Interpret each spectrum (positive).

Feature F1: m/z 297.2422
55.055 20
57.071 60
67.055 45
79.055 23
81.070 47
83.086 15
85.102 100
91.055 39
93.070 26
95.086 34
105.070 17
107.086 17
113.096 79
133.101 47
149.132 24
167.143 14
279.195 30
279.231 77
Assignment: Composition C18H33O3+; not identified further. Energy setting: 27.5.
Annotated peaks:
  279.231 C18H31O2+ loss of H2O
  167.143 C11H19O+ loss of C7H14O2
  149.132 C11H17+ loss of C7H16O3
  133.101 C10H13+ loss of C8H20O3
  113.096 C7H13O+ loss of C11H20O2
  107.086 C8H11+ loss of C10H22O3
  105.070 C8H9+ loss of C10H24O3
  95.086 C7H11+
  93.070 C7H9+
  91.055 C7H7+
  85.102 C6H13+
  83.086 C6H11+
  81.070 C6H9+
  79.055 C6H7+
  67.055 C5H7+
  57.071 C4H9+
  55.055 C4H7+

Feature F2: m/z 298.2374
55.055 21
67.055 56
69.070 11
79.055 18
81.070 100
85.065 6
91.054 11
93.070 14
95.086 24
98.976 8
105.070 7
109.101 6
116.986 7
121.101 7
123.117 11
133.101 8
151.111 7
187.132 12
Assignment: Composition C17H32NO3+; not identified further. Energy setting: 27.5.
Annotated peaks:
  187.132 C10H19O3+ loss of C7H13N
  151.111 C10H15O+ loss of C7H17NO2
  133.101 C10H13+ loss of C7H19NO3
  123.117 C9H15+ loss of C8H17NO3
  121.101 C9H13+ loss of C8H19NO3
  109.101 C8H13+ loss of C9H19NO3
  105.070 C8H9+ loss of C9H23NO3
  95.086 C7H11+
  93.070 C7H9+
  91.054 C7H7+
  85.065 C5H9O+
  81.070 C6H9+
  79.055 C6H7+
  69.070 C5H9+
  67.055 C5H7+
  55.055 C4H7+

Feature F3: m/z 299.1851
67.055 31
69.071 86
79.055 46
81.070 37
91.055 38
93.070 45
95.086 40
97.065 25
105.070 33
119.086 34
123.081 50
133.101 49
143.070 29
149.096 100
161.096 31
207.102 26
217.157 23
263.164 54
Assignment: Ion C16H27O5+, likely [M+H]+ of C16H26O5; structure open. Energy setting: 27.5.
Annotated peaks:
  263.164 C16H23O3+ loss of 2 H2O
  161.096 C11H13O+ loss of C5H14O4
  149.096 C10H13O+ loss of C6H14O4
  143.070 C7H11O3+ loss of C9H16O2
  133.101 C10H13+ loss of C6H14O5
  123.081 C8H11O+ loss of C8H16O4
  119.086 C9H11+ loss of C7H16O5
  105.070 C8H9+ loss of C8H18O5
  97.065 C6H9O+
  95.086 C7H11+
  93.070 C7H9+
  91.055 C7H7+
  81.070 C6H9+
  79.055 C6H7+
  69.071 C5H9+
  67.055 C5H7+

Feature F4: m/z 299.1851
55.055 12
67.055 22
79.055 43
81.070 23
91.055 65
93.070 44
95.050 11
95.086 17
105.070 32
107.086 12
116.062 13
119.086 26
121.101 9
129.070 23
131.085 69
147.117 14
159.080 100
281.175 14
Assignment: Composition C16H27O5+; not identified further. Energy setting: 27.5.
Annotated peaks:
  281.175 C16H25O4+ loss of H2O
  159.080 C11H11O+ loss of C5H16O4
  147.117 C11H15+ loss of C5H12O5
  131.085 C10H11+ loss of C6H16O5
  129.070 C10H9+ loss of C6H18O5
  121.101 C9H13+ loss of C7H14O5
  119.086 C9H11+ loss of C7H16O5
  116.062 C9H8+•
  107.086 C8H11+ loss of C8H16O5
  105.070 C8H9+ loss of C8H18O5
  95.086 C7H11+
  95.050 C6H7O+
  93.070 C7H9+
  91.055 C7H7+
  81.070 C6H9+
  79.055 C6H7+
  67.055 C5H7+
  55.055 C4H7+

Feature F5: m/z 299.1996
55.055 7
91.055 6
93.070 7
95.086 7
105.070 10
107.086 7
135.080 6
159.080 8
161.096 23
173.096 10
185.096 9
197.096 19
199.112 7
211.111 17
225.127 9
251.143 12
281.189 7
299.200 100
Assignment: Composition C20H27O2+; not identified further. Energy setting: 27.5.
Annotated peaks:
  299.200 precursor
  281.189 C20H25O+ loss of H2O
  251.143 C18H19O+ loss of C2H8O
  225.127 C16H17O+ loss of C4H10O
  211.111 C15H15O+ loss of C5H12O
  199.112 C14H15O+ loss of C6H12O
  197.096 C14H13O+ loss of C6H14O
  185.096 C13H13O+ loss of C7H14O
  173.096 C12H13O+ loss of C8H14O
  161.096 C11H13O+ loss of C9H14O
  159.080 C11H11O+ loss of C9H16O
  135.080 C9H11O+ loss of C11H16O
  107.086 C8H11+ loss of C12H16O2
  105.070 C8H9+ loss of C12H18O2
  95.086 C7H11+
  93.070 C7H9+
  91.055 C7H7+
  55.055 C4H7+

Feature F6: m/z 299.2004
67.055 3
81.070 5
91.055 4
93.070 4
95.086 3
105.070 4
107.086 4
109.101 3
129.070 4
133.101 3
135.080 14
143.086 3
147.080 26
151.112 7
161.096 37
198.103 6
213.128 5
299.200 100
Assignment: Composition C20H27O2+; not identified further. Energy setting: 27.5.
Annotated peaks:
  299.200 precursor
  213.128 C15H17O+ loss of C5H10O
  198.103 C14H14O+•
  161.096 C11H13O+ loss of C9H14O
  151.112 C10H15O+ loss of C10H12O
  147.080 C10H11O+ loss of C10H16O
  143.086 C11H11+ loss of C9H16O2
  135.080 C9H11O+ loss of C11H16O
  133.101 C10H13+ loss of C10H14O2
  129.070 C10H9+ loss of C10H18O2
  109.101 C8H13+ loss of C12H14O2
  107.086 C8H11+ loss of C12H16O2
  105.070 C8H9+ loss of C12H18O2
  95.086 C7H11+
  93.070 C7H9+
  91.055 C7H7+
  81.070 C6H9+
  67.055 C5H7+

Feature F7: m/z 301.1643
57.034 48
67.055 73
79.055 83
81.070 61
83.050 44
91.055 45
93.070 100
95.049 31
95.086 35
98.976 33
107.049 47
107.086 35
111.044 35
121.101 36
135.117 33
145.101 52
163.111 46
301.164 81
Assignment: Composition C15H25O6+; not identified further. Energy setting: 27.5.
Annotated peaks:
  301.164 precursor
  163.111 C11H15O+ loss of C4H10O5
  145.101 C11H13+ loss of C4H12O6
  135.117 C10H15+ loss of C5H10O6
  121.101 C9H13+ loss of C6H12O6
  111.044 C6H7O2+ loss of C9H18O4
  107.086 C8H11+ loss of C7H14O6
  107.049 C7H7O+ loss of C8H18O5
  95.086 C7H11+
  95.049 C6H7O+
  93.070 C7H9+
  91.055 C7H7+
  83.050 C5H7O+
  81.070 C6H9+
  79.055 C6H7+
  67.055 C5H7+
  57.034 C3H5O+

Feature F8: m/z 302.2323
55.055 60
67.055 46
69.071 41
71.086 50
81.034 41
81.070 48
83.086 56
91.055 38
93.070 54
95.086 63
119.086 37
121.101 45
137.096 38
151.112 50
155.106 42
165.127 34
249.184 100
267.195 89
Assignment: Ion C16H32NO4+, likely [M+NH4]+ of C16H28O4; structure open. Energy setting: 27.5.
Annotated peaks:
  267.195 C16H27O3+ loss of H2O + NH3
  249.184 C16H25O2+ loss of 2 H2O + NH3
  165.127 C11H17O+ loss of C5H15NO3
  155.106 C9H15O2+ loss of C7H17NO2
  151.112 C10H15O+ loss of C6H17NO3
  137.096 C9H13O+ loss of C7H19NO3
  121.101 C9H13+ loss of C7H19NO4
  119.086 C9H11+ loss of C7H21NO4
  95.086 C7H11+
  93.070 C7H9+
  91.055 C7H7+
  83.086 C6H11+
  81.070 C6H9+
  81.034 C5H5O+
  71.086 C5H11+
  69.071 C5H9+
  67.055 C5H7+
  55.055 C4H7+

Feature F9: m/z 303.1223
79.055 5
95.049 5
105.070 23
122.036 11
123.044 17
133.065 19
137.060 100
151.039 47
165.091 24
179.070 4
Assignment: Ion C17H19O5+, likely [M+H]+ of C17H18O5; structure open. Likely class: Phenols. Energy setting: 27.5.
Possible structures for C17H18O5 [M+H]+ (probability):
  COc1cc(CCCc2cc3c(cc2O)OCO3)ccc1O (in silico) 0.08
  COc1ccc(CCCc2ccc3c(c2O)OCO3)cc1O 0.05
  4-[3-(1,3-benzodioxol-5-yloxy)propyl]-2-methoxyphenol, COc1cc(CCCOc2ccc3c(c2)OCO3)ccc1O 0.04
  something else 0.83
Annotated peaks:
  179.070 C10H11O3+ loss of C7H8O2
  165.091 C10H13O2+ loss of C7H6O3
  151.039 C8H7O3+ loss of C9H12O2
  137.060 C8H9O2+ loss of C9H10O3
  133.065 C9H9O+ loss of C8H10O4
  123.044 C7H7O2+ loss of C10H12O3
  122.036 C7H6O2+•
  105.070 C8H9+ loss of C9H10O5
  95.049 C6H7O+
  79.055 C6H7+

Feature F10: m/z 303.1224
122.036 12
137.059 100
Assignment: Ion C17H19O5+, likely [M+H]+ of C17H18O5; structure open. Energy setting: 27.5.
Annotated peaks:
  137.059 C8H9O2+ loss of C9H10O3
  122.036 C7H6O2+•

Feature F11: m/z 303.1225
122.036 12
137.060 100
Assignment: Ion C17H19O5+, likely [M+H]+ of C17H18O5; structure open. Energy setting: 27.5.
Annotated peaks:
  137.060 C8H9O2+ loss of C9H10O3
  122.036 C7H6O2+•

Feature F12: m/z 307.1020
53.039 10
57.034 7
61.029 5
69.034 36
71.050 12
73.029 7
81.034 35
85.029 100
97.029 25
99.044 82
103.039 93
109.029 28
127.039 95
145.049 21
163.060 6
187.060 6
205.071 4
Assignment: Composition C12H19O9+; not identified further. Energy setting: 27.5.
Annotated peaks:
  205.071 C8H13O6+ loss of C4H6O3
  187.060 C8H11O5+ loss of C4H8O4
  163.060 C6H11O5+ loss of C6H8O4
  145.049 C6H9O4+ loss of C6H10O5
  127.039 C6H7O3+ loss of C6H12O6
  109.029 C6H5O2+ loss of C6H14O7
  103.039 C4H7O3+
  99.044 C5H7O2+
  97.029 C5H5O2+
  85.029 C4H5O2+
  81.034 C5H5O+
  73.029 C3H5O2+
  71.050 C4H7O+
  69.034 C4H5O+
  61.029 C2H5O2+
  57.034 C3H5O+
  53.039 C4H5+

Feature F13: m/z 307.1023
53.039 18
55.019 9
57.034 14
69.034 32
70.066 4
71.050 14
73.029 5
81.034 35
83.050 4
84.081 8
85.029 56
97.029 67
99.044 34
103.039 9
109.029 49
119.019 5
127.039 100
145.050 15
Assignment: Composition C12H19O9+; not identified further. Energy setting: 27.5.
Annotated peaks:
  145.050 C6H9O4+ loss of C6H10O5
  127.039 C6H7O3+ loss of C6H12O6
  109.029 C6H5O2+ loss of C6H14O7
  103.039 C4H7O3+
  99.044 C5H7O2+
  97.029 C5H5O2+
  85.029 C4H5O2+
  83.050 C5H7O+
  81.034 C5H5O+
  73.029 C3H5O2+
  71.050 C4H7O+
  69.034 C4H5O+
  57.034 C3H5O+
  55.019 C3H3O+
  53.039 C4H5+

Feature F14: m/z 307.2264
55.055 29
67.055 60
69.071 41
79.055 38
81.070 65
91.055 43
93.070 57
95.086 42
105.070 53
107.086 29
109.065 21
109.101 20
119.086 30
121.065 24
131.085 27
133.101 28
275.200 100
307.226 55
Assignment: Composition C19H31O3+; not identified further. Energy setting: 27.5.
Possible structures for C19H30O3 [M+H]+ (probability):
  CCC=CCC1C(=O)C=CC1CCCCCCCC(=O)OC 0.10
  something else 0.90
Annotated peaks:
  307.226 precursor
  275.200 C18H27O2+ loss of CH4O
  133.101 C10H13+ loss of C9H18O3
  131.085 C10H11+ loss of C9H20O3
  121.065 C8H9O+ loss of C11H22O2
  119.086 C9H11+ loss of C10H20O3
  109.101 C8H13+ loss of C11H18O3
  109.065 C7H9O+ loss of C12H22O2
  107.086 C8H11+
  105.070 C8H9+
  95.086 C7H11+
  93.070 C7H9+
  91.055 C7H7+
  81.070 C6H9+
  79.055 C6H7+
  69.071 C5H9+
  67.055 C5H7+
  55.055 C4H7+

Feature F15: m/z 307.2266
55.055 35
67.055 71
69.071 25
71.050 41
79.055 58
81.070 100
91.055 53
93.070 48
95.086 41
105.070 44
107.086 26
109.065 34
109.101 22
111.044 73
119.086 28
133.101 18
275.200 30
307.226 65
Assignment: Composition C19H31O3+; not identified further. Energy setting: 27.5.
Annotated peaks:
  307.226 precursor
  275.200 C18H27O2+ loss of CH4O
  133.101 C10H13+ loss of C9H18O3
  119.086 C9H11+ loss of C10H20O3
  111.044 C6H7O2+ loss of C13H24O
  109.101 C8H13+ loss of C11H18O3
  109.065 C7H9O+ loss of C12H22O2
  107.086 C8H11+
  105.070 C8H9+
  95.086 C7H11+
  93.070 C7H9+
  91.055 C7H7+
  81.070 C6H9+
  79.055 C6H7+
  71.050 C4H7O+
  69.071 C5H9+
  67.055 C5H7+
  55.055 C4H7+

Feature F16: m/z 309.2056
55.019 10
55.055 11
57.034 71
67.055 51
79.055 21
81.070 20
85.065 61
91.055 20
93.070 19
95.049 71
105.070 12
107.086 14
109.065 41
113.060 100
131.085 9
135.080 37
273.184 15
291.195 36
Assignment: Composition C18H29O4+; not identified further. Energy setting: 27.5.
Possible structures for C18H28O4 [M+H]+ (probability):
  9-L1-PhytoP (LMFA02030005), CCC1=C(C=CC(O)CCCCCCCC(=O)O)CCC1=O 0.11
  something else 0.89
Annotated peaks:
  291.195 C18H27O3+ loss of H2O
  273.184 C18H25O2+ loss of 2 H2O
  135.080 C9H11O+ loss of C9H18O3
  131.085 C10H11+ loss of C8H18O4
  113.060 C6H9O2+ loss of C12H20O2
  109.065 C7H9O+
  107.086 C8H11+
  105.070 C8H9+
  95.049 C6H7O+
  93.070 C7H9+
  91.055 C7H7+
  85.065 C5H9O+
  81.070 C6H9+
  79.055 C6H7+
  67.055 C5H7+
  57.034 C3H5O+
  55.055 C4H7+
  55.019 C3H3O+

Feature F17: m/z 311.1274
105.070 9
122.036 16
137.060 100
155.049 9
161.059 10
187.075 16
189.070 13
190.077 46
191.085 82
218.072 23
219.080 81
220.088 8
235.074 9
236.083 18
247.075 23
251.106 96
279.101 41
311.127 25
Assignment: Composition C19H19O4+; not identified further. Energy setting: 27.5.
Annotated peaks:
  311.127 precursor
  279.101 C18H15O3+ loss of CH4O
  251.106 C17H15O2+ loss of C2H4O2
  247.075 C17H11O2+ loss of C2H8O2
  236.083 C16H12O2+•
  219.080 C16H11O+ loss of C3H8O3
  218.072 C16H10O+•
  191.085 C15H11+ loss of C4H8O4
  190.077 C15H10+•
  189.070 C15H9+ loss of C4H10O4
  187.075 C12H11O2+ loss of C7H8O2
  161.059 C10H9O2+ loss of C9H10O2
  155.049 C11H7O+ loss of C8H12O3
  137.060 C8H9O2+ loss of C11H10O2
  122.036 C7H6O2+•
  105.070 C8H9+

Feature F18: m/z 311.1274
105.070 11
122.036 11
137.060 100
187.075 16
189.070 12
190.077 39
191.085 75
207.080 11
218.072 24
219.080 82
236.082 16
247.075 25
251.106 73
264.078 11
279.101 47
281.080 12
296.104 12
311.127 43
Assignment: Composition C19H19O4+; not identified further. Energy setting: 27.5.
Annotated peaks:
  311.127 precursor
  296.104 C18H16O4+•
  281.080 C17H13O4+ loss of C2H6
  279.101 C18H15O3+ loss of CH4O
  264.078 C17H12O3+•
  251.106 C17H15O2+ loss of C2H4O2
  247.075 C17H11O2+ loss of C2H8O2
  219.080 C16H11O+ loss of C3H8O3
  218.072 C16H10O+•
  207.080 C15H11O+ loss of C4H8O3
  191.085 C15H11+ loss of C4H8O4
  190.077 C15H10+•
  189.070 C15H9+ loss of C4H10O4
  187.075 C12H11O2+ loss of C7H8O2
  137.060 C8H9O2+ loss of C11H10O2
  122.036 C7H6O2+•
  105.070 C8H9+

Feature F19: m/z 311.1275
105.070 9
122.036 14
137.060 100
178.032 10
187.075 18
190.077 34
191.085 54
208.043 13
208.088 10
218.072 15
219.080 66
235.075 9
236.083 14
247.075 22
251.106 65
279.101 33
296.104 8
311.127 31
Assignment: Composition C19H19O4+; not identified further. Energy setting: 27.5.
Annotated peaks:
  311.127 precursor
  279.101 C18H15O3+ loss of CH4O
  251.106 C17H15O2+ loss of C2H4O2
  247.075 C17H11O2+ loss of C2H8O2
  236.083 C16H12O2+•
  235.075 C16H11O2+ loss of C3H8O2
  219.080 C16H11O+ loss of C3H8O3
  218.072 C16H10O+•
  191.085 C15H11+ loss of C4H8O4
  190.077 C15H10+•
  187.075 C12H11O2+ loss of C7H8O2
  137.060 C8H9O2+ loss of C11H10O2
  122.036 C7H6O2+•
  105.070 C8H9+

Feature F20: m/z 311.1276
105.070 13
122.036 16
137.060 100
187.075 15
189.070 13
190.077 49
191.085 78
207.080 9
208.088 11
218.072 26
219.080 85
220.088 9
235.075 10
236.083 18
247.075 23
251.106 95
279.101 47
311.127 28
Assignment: Composition C19H19O4+; not identified further. Energy setting: 27.5.
Annotated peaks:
  311.127 precursor
  279.101 C18H15O3+ loss of CH4O
  251.106 C17H15O2+ loss of C2H4O2
  247.075 C17H11O2+ loss of C2H8O2
  236.083 C16H12O2+•
  235.075 C16H11O2+ loss of C3H8O2
  219.080 C16H11O+ loss of C3H8O3
  218.072 C16H10O+•
  208.088 C15H12O+•
  207.080 C15H11O+ loss of C4H8O3
  191.085 C15H11+ loss of C4H8O4
  190.077 C15H10+•
  189.070 C15H9+ loss of C4H10O4
  187.075 C12H11O2+ loss of C7H8O2
  137.060 C8H9O2+ loss of C11H10O2
  122.036 C7H6O2+•
  105.070 C8H9+

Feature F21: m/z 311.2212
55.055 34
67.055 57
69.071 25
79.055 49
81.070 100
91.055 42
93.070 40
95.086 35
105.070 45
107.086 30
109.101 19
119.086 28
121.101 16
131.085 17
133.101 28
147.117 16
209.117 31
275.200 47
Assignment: Composition C18H31O4+; not identified further. Energy setting: 27.5.
Annotated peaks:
  275.200 C18H27O2+ loss of 2 H2O
  209.117 C12H17O3+ loss of C6H14O
  147.117 C11H15+ loss of C7H16O4
  133.101 C10H13+ loss of C8H18O4
  131.085 C10H11+ loss of C8H20O4
  121.101 C9H13+ loss of C9H18O4
  119.086 C9H11+ loss of C9H20O4
  109.101 C8H13+
  107.086 C8H11+
  105.070 C8H9+
  95.086 C7H11+
  93.070 C7H9+
  91.055 C7H7+
  81.070 C6H9+
  79.055 C6H7+
  69.071 C5H9+
  67.055 C5H7+
  55.055 C4H7+

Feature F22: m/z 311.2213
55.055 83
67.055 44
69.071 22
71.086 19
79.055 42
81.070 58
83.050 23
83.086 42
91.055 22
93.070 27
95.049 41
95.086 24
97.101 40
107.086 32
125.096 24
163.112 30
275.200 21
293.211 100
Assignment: Composition C18H31O4+; not identified further. Energy setting: 27.5.
Annotated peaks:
  293.211 C18H29O3+ loss of H2O
  275.200 C18H27O2+ loss of 2 H2O
  163.112 C11H15O+ loss of C7H16O3
  125.096 C8H13O+ loss of C10H18O3
  107.086 C8H11+
  97.101 C7H13+
  95.086 C7H11+
  95.049 C6H7O+
  93.070 C7H9+
  91.055 C7H7+
  83.086 C6H11+
  83.050 C5H7O+
  81.070 C6H9+
  79.055 C6H7+
  71.086 C5H11+
  69.071 C5H9+
  67.055 C5H7+
  55.055 C4H7+

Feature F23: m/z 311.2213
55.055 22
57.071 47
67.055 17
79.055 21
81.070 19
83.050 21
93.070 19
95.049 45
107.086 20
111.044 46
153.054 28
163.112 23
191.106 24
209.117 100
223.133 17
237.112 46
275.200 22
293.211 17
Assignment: Composition C18H31O4+; not identified further. Energy setting: 27.5.
Annotated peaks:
  293.211 C18H29O3+ loss of H2O
  223.133 C13H19O3+ loss of C5H12O
  209.117 C12H17O3+ loss of C6H14O
  163.112 C11H15O+ loss of C7H16O3
  153.054 C8H9O3+ loss of C10H22O
  111.044 C6H7O2+
  107.086 C8H11+
  95.049 C6H7O+
  93.070 C7H9+
  83.050 C5H7O+
  81.070 C6H9+
  79.055 C6H7+
  67.055 C5H7+
  57.071 C4H9+
  55.055 C4H7+

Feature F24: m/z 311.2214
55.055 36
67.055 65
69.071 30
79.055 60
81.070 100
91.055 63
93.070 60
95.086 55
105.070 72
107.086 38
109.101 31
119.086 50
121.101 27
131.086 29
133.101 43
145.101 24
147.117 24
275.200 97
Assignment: Composition C18H31O4+; not identified further. Energy setting: 27.5.
Annotated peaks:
  275.200 C18H27O2+ loss of 2 H2O
  147.117 C11H15+ loss of C7H16O4
  145.101 C11H13+ loss of C7H18O4
  133.101 C10H13+ loss of C8H18O4
  131.086 C10H11+ loss of C8H20O4
  121.101 C9H13+ loss of C9H18O4
  119.086 C9H11+ loss of C9H20O4
  109.101 C8H13+
  107.086 C8H11+
  105.070 C8H9+
  95.086 C7H11+
  93.070 C7H9+
  91.055 C7H7+
  81.070 C6H9+
  79.055 C6H7+
  69.071 C5H9+
  67.055 C5H7+
  55.055 C4H7+

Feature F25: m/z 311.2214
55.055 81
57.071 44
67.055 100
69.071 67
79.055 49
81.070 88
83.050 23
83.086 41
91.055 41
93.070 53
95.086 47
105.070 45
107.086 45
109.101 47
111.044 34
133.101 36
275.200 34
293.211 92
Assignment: Composition C18H31O4+; not identified further. Energy setting: 27.5.
Annotated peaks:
  293.211 C18H29O3+ loss of H2O
  275.200 C18H27O2+ loss of 2 H2O
  133.101 C10H13+ loss of C8H18O4
  111.044 C6H7O2+
  109.101 C8H13+
  107.086 C8H11+
  105.070 C8H9+
  95.086 C7H11+
  93.070 C7H9+
  91.055 C7H7+
  83.086 C6H11+
  83.050 C5H7O+
  81.070 C6H9+
  79.055 C6H7+
  69.071 C5H9+
  67.055 C5H7+
  57.071 C4H9+
  55.055 C4H7+

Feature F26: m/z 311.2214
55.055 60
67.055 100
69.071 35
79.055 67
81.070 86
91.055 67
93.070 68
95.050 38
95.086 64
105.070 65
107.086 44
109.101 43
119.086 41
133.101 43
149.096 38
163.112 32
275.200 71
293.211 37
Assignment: Composition C18H31O4+; not identified further. Energy setting: 27.5.
Annotated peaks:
  293.211 C18H29O3+ loss of H2O
  275.200 C18H27O2+ loss of 2 H2O
  163.112 C11H15O+ loss of C7H16O3
  149.096 C10H13O+ loss of C8H18O3
  133.101 C10H13+ loss of C8H18O4
  119.086 C9H11+ loss of C9H20O4
  109.101 C8H13+
  107.086 C8H11+
  105.070 C8H9+
  95.086 C7H11+
  95.050 C6H7O+
  93.070 C7H9+
  91.055 C7H7+
  81.070 C6H9+
  79.055 C6H7+
  69.071 C5H9+
  67.055 C5H7+
  55.055 C4H7+

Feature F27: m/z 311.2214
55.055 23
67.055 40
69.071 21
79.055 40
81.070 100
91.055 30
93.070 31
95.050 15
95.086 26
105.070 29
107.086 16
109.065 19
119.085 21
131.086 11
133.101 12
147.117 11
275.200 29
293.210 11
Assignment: Composition C18H31O4+; not identified further. Energy setting: 27.5.
Possible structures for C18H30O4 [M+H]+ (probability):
  Sterebin A, CC(=O)C=CC1C(C)(O)C(O)C(O)C2C(C)(C)CCCC21C 0.24
  something else 0.76
Annotated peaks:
  275.200 C18H27O2+ loss of 2 H2O
  147.117 C11H15+ loss of C7H16O4
  133.101 C10H13+ loss of C8H18O4
  131.086 C10H11+ loss of C8H20O4
  119.085 C9H11+ loss of C9H20O4
  109.065 C7H9O+
  107.086 C8H11+
  105.070 C8H9+
  95.086 C7H11+
  95.050 C6H7O+
  93.070 C7H9+
  91.055 C7H7+
  81.070 C6H9+
  79.055 C6H7+
  69.071 C5H9+
  67.055 C5H7+
  55.055 C4H7+

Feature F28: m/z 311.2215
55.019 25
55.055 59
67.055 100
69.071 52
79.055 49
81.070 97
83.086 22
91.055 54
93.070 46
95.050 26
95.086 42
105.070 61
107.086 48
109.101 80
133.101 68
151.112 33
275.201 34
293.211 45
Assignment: Composition C18H31O4+; not identified further. Energy setting: 27.5.
Annotated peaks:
  293.211 C18H29O3+ loss of H2O
  275.201 C18H27O2+ loss of 2 H2O
  151.112 C10H15O+ loss of C8H16O3
  133.101 C10H13+ loss of C8H18O4
  109.101 C8H13+
  107.086 C8H11+
  105.070 C8H9+
  95.086 C7H11+
  95.050 C6H7O+
  93.070 C7H9+
  91.055 C7H7+
  83.086 C6H11+
  81.070 C6H9+
  79.055 C6H7+
  69.071 C5H9+
  67.055 C5H7+
  55.055 C4H7+
  55.019 C3H3O+

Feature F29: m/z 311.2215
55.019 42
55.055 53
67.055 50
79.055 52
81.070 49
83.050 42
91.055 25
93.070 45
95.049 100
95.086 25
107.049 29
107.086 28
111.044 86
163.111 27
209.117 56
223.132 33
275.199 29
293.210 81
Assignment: Composition C18H31O4+; not identified further. Energy setting: 27.5.
Annotated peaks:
  293.210 C18H29O3+ loss of H2O
  223.132 C13H19O3+ loss of C5H12O
  209.117 C12H17O3+ loss of C6H14O
  163.111 C11H15O+ loss of C7H16O3
  111.044 C6H7O2+
  107.086 C8H11+
  107.049 C7H7O+
  95.086 C7H11+
  95.049 C6H7O+
  93.070 C7H9+
  91.055 C7H7+
  83.050 C5H7O+
  81.070 C6H9+
  79.055 C6H7+
  67.055 C5H7+
  55.055 C4H7+
  55.019 C3H3O+

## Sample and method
Study organism: Cycas revoluta
MS platform: Q Exactive
Dataset: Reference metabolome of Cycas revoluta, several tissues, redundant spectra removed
